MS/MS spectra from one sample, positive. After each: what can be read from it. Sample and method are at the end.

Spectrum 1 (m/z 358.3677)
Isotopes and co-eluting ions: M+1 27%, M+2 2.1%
57.0705 : 312 = C4H9+
59.0497 : 190 = C3H7O+
68.0756 : 156
70.0656 : 503
71.0860 : 228 = C5H11+
85.1013 : 76 = C6H13+
87.0442 : 58 = C4H7O2+
88.0757 : 1050
102.0913 : 306
106.0862 : 742
108.0853 : 60
197.9956 : 117
240.2678 : 58 = C16H34N+
272.0036 : 117
314.3419 : 61 = C20H44NO+
340.3571 : 553 = C22H46NO+
347.0497 : 81
358.3678 : 10000 = C22H48NO2+ precursor
What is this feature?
The ion is C22H48NO2+. Elutes at 802 s. Energy setting: 30.

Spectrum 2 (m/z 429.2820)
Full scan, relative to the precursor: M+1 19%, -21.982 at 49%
59.0495 : 111 = C3H7O+
71.0859 : 94 = C5H11+
81.0701 : 189 = C6H9+
85.0289 : 92 = C4H5O2+
89.0597 : 90 = C4H9O2+
95.0854 : 147 = C7H11+
104.1317 : 106
109.1011 : 111 = C8H13+
149.0232 : 161
149.0955 : 423 = C10H13O+
165.0910 : 134 = C10H13O2+
187.0573 : 135 = C6H12NaO5+
189.1270 : 245 = C13H17O+
193.0496 : 326
217.0787 : 92
237.0755 : 150
267.1028 : 103
341.0666 : 96
385.0901 : 143
411.3263 : 193
411.3836 : 165
429.2823 : 10000 = C21H42NaO7+ precursor
Best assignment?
Ion C21H42NaO7+, likely [M+Na]+ of C21H42O7; structure open. This ion alone may not settle the call. Elutes at 802 s. Energy setting: 30.

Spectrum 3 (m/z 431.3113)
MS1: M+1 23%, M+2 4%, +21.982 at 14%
60.0450 : 2074 = C2H6NO+
69.0703 : 522 = C5H9+
81.0700 : 590 = C6H9+
83.0858 : 668 = C6H11+
88.0393 : 567 = C3H6NO2+
95.0853 : 565 = C7H11+
97.1010 : 625 = C7H13+
106.0498 : 7251 = C3H8NO3+
116.0341 : 2297 = C4H6NO3+
119.0855 : 1454 = C9H11+
121.1010 : 499 = C9H13+
135.0804 : 609 = C9H11O+
145.0607 : 10000 = C5H9N2O3+
163.0712 : 1456 = C5H11N2O4+
233.2255 : 493 = C17H29+
280.2637 : 1678 = C18H34NO+
298.2740 : 1885 = C18H36NO2+
326.2689 : 8740 = C19H36NO3+
327.2718 : 810
395.2900 : 970 = C22H39N2O4+
413.3006 : 7690 = C22H41N2O5+
414.3044 : 844
Which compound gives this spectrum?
Ion C22H43N2O6+, likely [M+H]+ of C22H42N2O6; structure open. Elutes at 803 s. Energy setting: 30.
Possible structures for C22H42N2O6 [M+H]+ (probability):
N-3-hydroxy-13-methyl-hexadecanoyl glycyl-serine, CC(C)CCCCCCCCCCCC(O)CC(=O)NCC(=O)NC(CO)C(=O)O, p=0.30
CCCCCCCCCCCCCCC(O)CC(=O)NCC(=O)NC(CO)C(=O)O (in silico), p=0.03
CCCC(C)CCCCCCCCCC(O)CC(=O)NCC(=O)NC(CO)C(=O)O, p=0.03
other, p=0.64

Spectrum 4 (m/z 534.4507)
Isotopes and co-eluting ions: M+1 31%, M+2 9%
57.0341 : 288
57.0706 : 196
59.0497 : 3452 = C3H7O+
70.0655 : 447
71.0858 : 267
87.0440 : 876 = C4H7O2+
88.0758 : 1214
89.0598 : 490
101.0595 : 356 = C5H9O2+
102.0915 : 820
110.0361 : 176
117.0909 : 589 = C6H13O2+
131.0711 : 202
133.0855 : 207
175.1326 : 230
193.0496 : 187
219.1744 : 6084 = C15H23O+
220.1777 : 443
256.2633 : 8198 = C16H34NO+
257.2659 : 538
274.2738 : 497 = C16H36NO2+
534.4512 : 10000 = C33H60NO4+ precursor
Which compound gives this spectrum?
Level 4: C33H60NO4+. Elutes at 804 s. Energy setting: 30.

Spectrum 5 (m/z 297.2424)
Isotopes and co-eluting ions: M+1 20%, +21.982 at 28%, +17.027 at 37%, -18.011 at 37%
67.0548 : 889 = C5H7+
67.9359 : 2832
69.0704 : 2832 = C5H9+
81.0702 : 1776 = C6H9+
95.0855 : 3218 = C7H11+
107.0858 : 876 = C8H11+
109.1010 : 6724 = C8H13+
111.0804 : 861 = C7H11O+
111.1167 : 903 = C8H15+
121.1011 : 1517 = C9H13+
123.1167 : 1669 = C9H15+
137.0960 : 3203 = C9H13O+
137.1326 : 1215 = C10H17+
139.1117 : 1359 = C9H15O+
149.1325 : 3047 = C11H17+
151.1481 : 1083 = C11H19+
203.1797 : 1018 = C15H23+
233.2266 : 1840 = C17H29+
243.2106 : 869 = C18H27+
261.2205 : 1105 = C18H29O+
279.2317 : 10000 = C18H31O2+
297.2402 : 1923 = C18H33O3+ precursor
What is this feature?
The ion is C18H33O3+. Elutes at 805 s. Energy setting: 30.

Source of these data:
Instrument: Thermo Scientific Q Exactive Plus
